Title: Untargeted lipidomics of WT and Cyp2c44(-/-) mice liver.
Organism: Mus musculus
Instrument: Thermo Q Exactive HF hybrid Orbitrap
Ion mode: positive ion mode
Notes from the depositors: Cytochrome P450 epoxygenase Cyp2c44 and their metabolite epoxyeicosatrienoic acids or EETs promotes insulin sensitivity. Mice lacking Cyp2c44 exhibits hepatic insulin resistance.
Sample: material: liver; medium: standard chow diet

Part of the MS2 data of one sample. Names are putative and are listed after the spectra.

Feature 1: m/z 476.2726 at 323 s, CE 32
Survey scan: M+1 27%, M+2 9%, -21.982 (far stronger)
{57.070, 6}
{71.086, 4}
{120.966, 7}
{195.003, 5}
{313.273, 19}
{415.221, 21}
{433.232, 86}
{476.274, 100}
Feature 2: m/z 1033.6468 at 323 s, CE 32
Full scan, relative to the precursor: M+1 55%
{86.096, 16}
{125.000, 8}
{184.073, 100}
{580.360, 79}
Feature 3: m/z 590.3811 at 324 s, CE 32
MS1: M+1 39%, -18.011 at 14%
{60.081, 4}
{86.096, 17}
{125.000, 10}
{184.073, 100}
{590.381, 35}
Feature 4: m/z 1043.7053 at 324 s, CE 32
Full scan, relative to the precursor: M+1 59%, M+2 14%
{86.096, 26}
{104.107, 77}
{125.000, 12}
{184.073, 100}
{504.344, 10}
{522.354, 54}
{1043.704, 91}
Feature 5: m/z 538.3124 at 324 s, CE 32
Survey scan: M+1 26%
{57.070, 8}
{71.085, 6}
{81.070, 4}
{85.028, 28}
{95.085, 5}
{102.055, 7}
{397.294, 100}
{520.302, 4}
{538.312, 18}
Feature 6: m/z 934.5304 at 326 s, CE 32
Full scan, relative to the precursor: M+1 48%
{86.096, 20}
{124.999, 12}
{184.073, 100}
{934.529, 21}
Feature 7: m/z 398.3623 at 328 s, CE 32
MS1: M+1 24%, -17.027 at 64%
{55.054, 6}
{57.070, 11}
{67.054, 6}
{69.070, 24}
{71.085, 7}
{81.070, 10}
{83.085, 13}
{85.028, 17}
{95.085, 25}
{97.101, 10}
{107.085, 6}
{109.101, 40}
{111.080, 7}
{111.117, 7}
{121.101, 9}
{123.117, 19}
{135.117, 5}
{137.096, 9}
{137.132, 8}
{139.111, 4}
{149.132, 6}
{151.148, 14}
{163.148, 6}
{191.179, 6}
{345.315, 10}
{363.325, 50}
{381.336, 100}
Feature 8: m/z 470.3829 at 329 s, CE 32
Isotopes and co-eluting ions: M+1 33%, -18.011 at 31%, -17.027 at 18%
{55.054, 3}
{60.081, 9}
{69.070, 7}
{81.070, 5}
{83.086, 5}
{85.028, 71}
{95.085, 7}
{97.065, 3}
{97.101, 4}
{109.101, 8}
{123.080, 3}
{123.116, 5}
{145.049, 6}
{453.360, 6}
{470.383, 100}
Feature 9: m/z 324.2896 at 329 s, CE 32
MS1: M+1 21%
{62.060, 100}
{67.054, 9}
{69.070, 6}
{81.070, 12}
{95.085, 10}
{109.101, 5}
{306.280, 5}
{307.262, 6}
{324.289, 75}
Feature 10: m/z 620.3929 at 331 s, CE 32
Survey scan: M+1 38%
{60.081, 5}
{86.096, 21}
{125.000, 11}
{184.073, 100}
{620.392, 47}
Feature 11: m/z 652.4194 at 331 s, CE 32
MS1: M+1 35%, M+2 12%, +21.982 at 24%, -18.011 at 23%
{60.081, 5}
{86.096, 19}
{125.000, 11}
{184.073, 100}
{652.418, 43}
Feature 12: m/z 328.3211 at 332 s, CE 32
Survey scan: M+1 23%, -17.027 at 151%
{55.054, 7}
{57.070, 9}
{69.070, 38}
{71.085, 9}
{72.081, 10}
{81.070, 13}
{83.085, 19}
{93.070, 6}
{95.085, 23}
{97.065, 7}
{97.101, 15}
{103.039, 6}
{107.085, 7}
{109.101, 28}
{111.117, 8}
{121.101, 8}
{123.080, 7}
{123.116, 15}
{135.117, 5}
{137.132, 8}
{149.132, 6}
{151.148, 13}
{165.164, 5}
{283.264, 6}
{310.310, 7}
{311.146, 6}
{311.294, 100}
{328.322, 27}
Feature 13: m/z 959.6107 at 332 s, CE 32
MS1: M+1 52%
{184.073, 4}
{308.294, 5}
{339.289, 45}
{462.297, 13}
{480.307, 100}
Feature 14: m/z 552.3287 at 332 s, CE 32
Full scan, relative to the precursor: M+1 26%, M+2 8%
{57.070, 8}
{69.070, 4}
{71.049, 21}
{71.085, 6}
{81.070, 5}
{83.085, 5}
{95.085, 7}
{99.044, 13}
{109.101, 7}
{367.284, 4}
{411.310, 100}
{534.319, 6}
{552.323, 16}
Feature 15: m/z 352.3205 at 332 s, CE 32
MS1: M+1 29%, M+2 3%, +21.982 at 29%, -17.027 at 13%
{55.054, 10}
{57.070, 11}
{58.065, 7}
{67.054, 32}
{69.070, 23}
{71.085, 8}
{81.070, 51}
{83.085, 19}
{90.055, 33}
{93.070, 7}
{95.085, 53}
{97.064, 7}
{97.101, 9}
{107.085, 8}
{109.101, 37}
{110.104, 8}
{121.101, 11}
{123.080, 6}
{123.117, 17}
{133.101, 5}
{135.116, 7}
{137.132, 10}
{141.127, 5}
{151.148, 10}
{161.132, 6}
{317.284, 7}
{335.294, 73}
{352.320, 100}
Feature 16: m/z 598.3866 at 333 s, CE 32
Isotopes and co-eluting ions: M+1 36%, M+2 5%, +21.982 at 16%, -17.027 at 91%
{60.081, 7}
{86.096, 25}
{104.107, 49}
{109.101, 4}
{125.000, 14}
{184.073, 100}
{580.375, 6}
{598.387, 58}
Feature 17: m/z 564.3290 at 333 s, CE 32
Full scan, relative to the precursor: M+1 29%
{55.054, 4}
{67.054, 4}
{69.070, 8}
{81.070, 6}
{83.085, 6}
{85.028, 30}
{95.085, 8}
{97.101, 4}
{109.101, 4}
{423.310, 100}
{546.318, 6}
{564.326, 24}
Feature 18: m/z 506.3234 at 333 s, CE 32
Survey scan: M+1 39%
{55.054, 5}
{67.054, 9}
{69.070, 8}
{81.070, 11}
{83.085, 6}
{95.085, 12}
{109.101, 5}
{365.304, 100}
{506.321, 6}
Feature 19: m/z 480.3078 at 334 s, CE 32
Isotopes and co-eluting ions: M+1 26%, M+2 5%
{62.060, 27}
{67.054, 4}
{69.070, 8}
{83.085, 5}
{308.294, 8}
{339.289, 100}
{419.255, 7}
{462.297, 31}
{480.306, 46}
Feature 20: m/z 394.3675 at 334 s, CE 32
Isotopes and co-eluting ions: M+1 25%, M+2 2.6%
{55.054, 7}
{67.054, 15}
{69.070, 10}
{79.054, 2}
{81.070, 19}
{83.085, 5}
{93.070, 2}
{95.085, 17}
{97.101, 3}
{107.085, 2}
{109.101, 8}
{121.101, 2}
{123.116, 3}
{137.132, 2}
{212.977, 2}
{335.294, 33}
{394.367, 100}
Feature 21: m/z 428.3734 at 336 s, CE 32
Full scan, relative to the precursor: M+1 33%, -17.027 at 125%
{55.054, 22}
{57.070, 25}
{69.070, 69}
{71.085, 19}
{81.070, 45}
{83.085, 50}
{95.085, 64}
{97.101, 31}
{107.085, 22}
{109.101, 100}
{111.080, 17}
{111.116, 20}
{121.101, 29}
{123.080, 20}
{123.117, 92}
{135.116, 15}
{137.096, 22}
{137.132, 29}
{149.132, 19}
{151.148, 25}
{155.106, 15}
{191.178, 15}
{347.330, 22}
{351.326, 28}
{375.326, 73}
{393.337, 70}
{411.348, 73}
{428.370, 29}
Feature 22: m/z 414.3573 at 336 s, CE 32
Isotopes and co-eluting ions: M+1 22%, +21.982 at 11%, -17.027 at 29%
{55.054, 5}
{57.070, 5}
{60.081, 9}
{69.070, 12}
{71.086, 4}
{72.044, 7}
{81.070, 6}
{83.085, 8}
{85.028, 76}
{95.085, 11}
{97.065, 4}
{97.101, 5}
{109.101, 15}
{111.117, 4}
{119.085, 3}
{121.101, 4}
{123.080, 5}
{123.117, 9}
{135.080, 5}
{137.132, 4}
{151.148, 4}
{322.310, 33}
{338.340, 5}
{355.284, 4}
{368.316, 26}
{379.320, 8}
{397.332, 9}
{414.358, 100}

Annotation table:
1 (476.2726): [M+Na]+ of LPE 16:0, C21H44NO7P; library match, given at the level the spectrum supports. Compound class: lysophosphatidylethanolamine.
Assigned peaks: 57.070 C4H9+; 71.086 C5H11+; 195.003 C3H9NaO6P+; 313.273 C19H37O3+; 415.221 C19H37NaO6P+; 433.232 C19H39NaO7P+; 476.274 C21H44NNaO7P+ (precursor)
2 (1033.6468): Not annotated.
3 (590.3811): Lipid PC 22:2 (C30H56NO8P, [M+H]+); chains and positions are not fixed.
Assigned peaks: 60.081 C3H10N+; 86.096 C5H12N+; 125.000 C2H6O4P+; 184.073 C5H15NO4P+; 590.381 C30H57NO8P+ (precursor)
4 (1043.7053): Ion formula C52H105N2O14P2+; adduct and structure open. Likely class: Glycerophospholipids.
Assigned peaks: 86.096 C5H12N+; 104.107 C5H14NO+; 125.000 C2H6O4P+; 184.073 C5H15NO4P+; 1043.704 C52H105N2O14P2+ (precursor)
5 (538.3124): Ion formula C25H49NO9P+; adduct and structure open. Likely class: Glycerophospholipids.
Assigned peaks: 57.070 C4H9+; 71.085 C5H11+; 81.070 C6H9+; 85.028 C4H5O2+; 95.085 C7H11+; 102.055 C4H8NO2+; 397.294 C23H41O5+; 520.302 C25H47NO8P+; 538.312 C25H49NO9P+ (precursor)
6 (934.5304): Not annotated.
7 (398.3623): Ion formula C24H48NO3+; adduct and structure open.
Assigned peaks: 55.054 C4H7+; 57.070 C4H9+; 67.054 C5H7+; 69.070 C5H9+; 71.085 C5H11+; 81.070 C6H9+; 83.085 C6H11+; 85.028 C4H5O2+; 95.085 C7H11+; 97.101 C7H13+; 107.085 C8H11+; 109.101 C8H13+; 111.080 C7H11O+; 111.117 C8H15+; 135.117 C10H15+; 137.096 C9H13O+; 137.132 C10H17+; 139.111 C9H15O+; 149.132 C11H17+; 151.148 C11H19+; 163.148 C12H19+; 191.179 C14H23+; 345.315 C24H41O+; 363.325 C24H43O2+; 381.336 C24H45O3+
8 (470.3829): Fragments are those of a acylcarnitine. Mass fits CAR 20:1;O, C27H51NO5, as [M+H]+. The places of the oxygens and of any double bond are not determined.
Assigned peaks: 55.054 C4H7+; 60.081 C3H10N+; 69.070 C5H9+; 81.070 C6H9+; 83.086 C6H11+; 85.028 C4H5O2+; 95.085 C7H11+; 97.065 C6H9O+; 97.101 C7H13+; 109.101 C8H13+; 145.049 C6H9O4+; 470.383 C27H52NO5+ (precursor)
9 (324.2896): Lipid NAE 18:2 (C20H37NO2, [M+H]+); chains and positions are not fixed.
Assigned peaks: 62.060 C2H8NO+; 67.054 C5H7+; 69.070 C5H9+; 81.070 C6H9+; 95.085 C7H11+; 109.101 C8H13+; 306.280 C20H36NO+; 307.262 C20H35O2+; 324.289 C20H38NO2+ (precursor)
10 (620.3929): Ion formula C31H59NO9P+; adduct and structure open. Likely class: Glycerophospholipids.
Assigned peaks: 60.081 C3H10N+; 86.096 C5H12N+; 125.000 C2H6O4P+; 184.073 C5H15NO4P+; 620.392 C31H59NO9P+ (precursor)
11 (652.4194): Ion formula C32H63NO10P+; adduct and structure open. Likely class: Glycerophospholipids.
Assigned peaks: 60.081 C3H10N+; 86.096 C5H12N+; 125.000 C2H6O4P+; 184.073 C5H15NO4P+; 652.418 C32H63NO10P+ (precursor)
12 (328.3211): Ion C20H42NO2+, likely [M+NH4]+ of C20H38O2; structure open.
Assigned peaks: 55.054 C4H7+; 57.070 C4H9+; 69.070 C5H9+; 71.085 C5H11+; 81.070 C6H9+; 83.085 C6H11+; 93.070 C7H9+; 95.085 C7H11+; 97.065 C6H9O+; 97.101 C7H13+; 107.085 C8H11+; 109.101 C8H13+; 111.117 C8H15+; 135.117 C10H15+; 137.132 C10H17+; 149.132 C11H17+; 151.148 C11H19+; 165.164 C12H21+; 283.264 C18H35O2+; 310.310 C20H40NO+; 311.294 C20H39O2+; 328.322 C20H42NO2+ (precursor)
13 (959.6107): Ion formula C46H93N2O14P2+; adduct and structure open. Likely class: Glycerophospholipids.
Assigned peaks: 184.073 C5H15NO4P+; 308.294 C20H38NO+; 339.289 C21H39O3+
14 (552.3287): Ion formula C26H51NO9P+; adduct and structure open. Likely class: Glycerophospholipids.
Assigned peaks: 57.070 C4H9+; 69.070 C5H9+; 71.049 C4H7O+; 71.085 C5H11+; 81.070 C6H9+; 83.085 C6H11+; 95.085 C7H11+; 99.044 C5H7O2+; 109.101 C8H13+; 367.284 C22H39O4+; 411.310 C24H43O5+; 534.319 C26H49NO8P+; 552.323 C26H51NO9P+ (precursor)
15 (352.3205): Ion formula C22H42NO2+; adduct and structure open. Likely class: Fatty Acyls.
Assigned peaks: 55.054 C4H7+; 57.070 C4H9+; 67.054 C5H7+; 69.070 C5H9+; 71.085 C5H11+; 81.070 C6H9+; 83.085 C6H11+; 93.070 C7H9+; 95.085 C7H11+; 97.064 C6H9O+; 97.101 C7H13+; 107.085 C8H11+; 109.101 C8H13+; 133.101 C10H13+; 135.116 C10H15+; 137.132 C10H17+; 141.127 C9H17O+; 151.148 C11H19+; 161.132 C12H17+; 317.284 C22H37O+; 335.294 C22H39O2+; 352.320 C22H42NO2+ (precursor)
16 (598.3866): Lipid: LPC 24:5 (C32H56NO7P, [M+H]+).
Assigned peaks: 60.081 C3H10N+; 86.096 C5H12N+; 104.107 C5H14NO+; 109.101 C8H13+; 125.000 C2H6O4P+; 184.073 C5H15NO4P+; 580.375 C32H55NO6P+; 598.387 C32H57NO7P+ (precursor)
17 (564.3290): Ion formula C27H51NO9P+; adduct and structure open. Likely class: Glycerophospholipids.
Assigned peaks: 55.054 C4H7+; 67.054 C5H7+; 69.070 C5H9+; 81.070 C6H9+; 83.085 C6H11+; 85.028 C4H5O2+; 95.085 C7H11+; 97.101 C7H13+; 109.101 C8H13+; 423.310 C25H43O5+; 546.318 C27H49NO8P+; 564.326 C27H51NO9P+ (precursor)
18 (506.3234): Level 3: LPE 20:2 | C25H48NO7P | [M+H]+.
Assigned peaks: 55.054 C4H7+; 67.054 C5H7+; 69.070 C5H9+; 81.070 C6H9+; 83.085 C6H11+; 95.085 C7H11+; 109.101 C8H13+; 365.304 C23H41O3+; 506.321 C25H49NO7P+ (precursor)
19 (480.3078): [M+H]+ of LPE 18:1, C23H46NO7P (rule-based lipid annotation).
Assigned peaks: 62.060 C2H8NO+; 67.054 C5H7+; 69.070 C5H9+; 83.085 C6H11+; 308.294 C20H38NO+; 339.289 C21H39O3+; 419.255 C21H40O6P+; 462.297 C23H45NO6P+; 480.306 C23H47NO7P+ (precursor)
20 (394.3675): Ion C25H48NO2+, likely [M]+ of C25H48NO2; structure open.
Assigned peaks: 55.054 C4H7+; 67.054 C5H7+; 69.070 C5H9+; 79.054 C6H7+; 81.070 C6H9+; 83.085 C6H11+; 93.070 C7H9+; 95.085 C7H11+; 97.101 C7H13+; 107.085 C8H11+; 109.101 C8H13+; 137.132 C10H17+; 335.294 C22H39O2+; 394.367 C25H48NO2+ (precursor)
21 (428.3734): Ion C25H50NO4+, likely [M+NH4]+ of C25H46O4; structure open.
Candidates for C25H46O4 [M+NH4]+, with the chance of each: CCCCCCCCCCCCCCCCCC1(C)CC2(C)OC(=O)CC2OO1 (in silico), p=0.09; CCC1OC(=O)C(C)C(C)C(C)C(C)C(C)(C)CC(C)C(=O)C(C)C(O)C1(C)C, p=0.04; something else, p=0.87
Assigned peaks: 55.054 C4H7+; 57.070 C4H9+; 69.070 C5H9+; 71.085 C5H11+; 81.070 C6H9+; 83.085 C6H11+; 95.085 C7H11+; 97.101 C7H13+; 107.085 C8H11+; 109.101 C8H13+; 111.080 C7H11O+; 111.116 C8H15+; 135.116 C10H15+; 137.096 C9H13O+; 137.132 C10H17+; 149.132 C11H17+; 151.148 C11H19+; 155.106 C9H15O2+; 191.178 C14H23+; 347.330 C24H43O+; 351.326 C23H43O2+; 375.326 C25H43O2+; 393.337 C25H45O3+; 411.348 C25H47O4+; 428.370 C25H50NO4+ (precursor)
22 (414.3573): [M+H]+ of CAR 17:0, C24H47NO4 (rule-based lipid annotation).
Assigned peaks: 55.054 C4H7+; 57.070 C4H9+; 60.081 C3H10N+; 69.070 C5H9+; 71.086 C5H11+; 72.044 C3H6NO+; 81.070 C6H9+; 83.085 C6H11+; 85.028 C4H5O2+; 95.085 C7H11+; 97.065 C6H9O+; 97.101 C7H13+; 109.101 C8H13+; 111.117 C8H15+; 119.085 C9H11+; 135.080 C9H11O+; 137.132 C10H17+; 151.148 C11H19+; 322.310 C21H40NO+; 338.340 C22H44NO+; 355.284 C21H39O4+; 368.316 C22H42NO3+; 379.320 C24H43O3+; 397.332 C24H45O4+; 414.358 C24H48NO4+ (precursor)
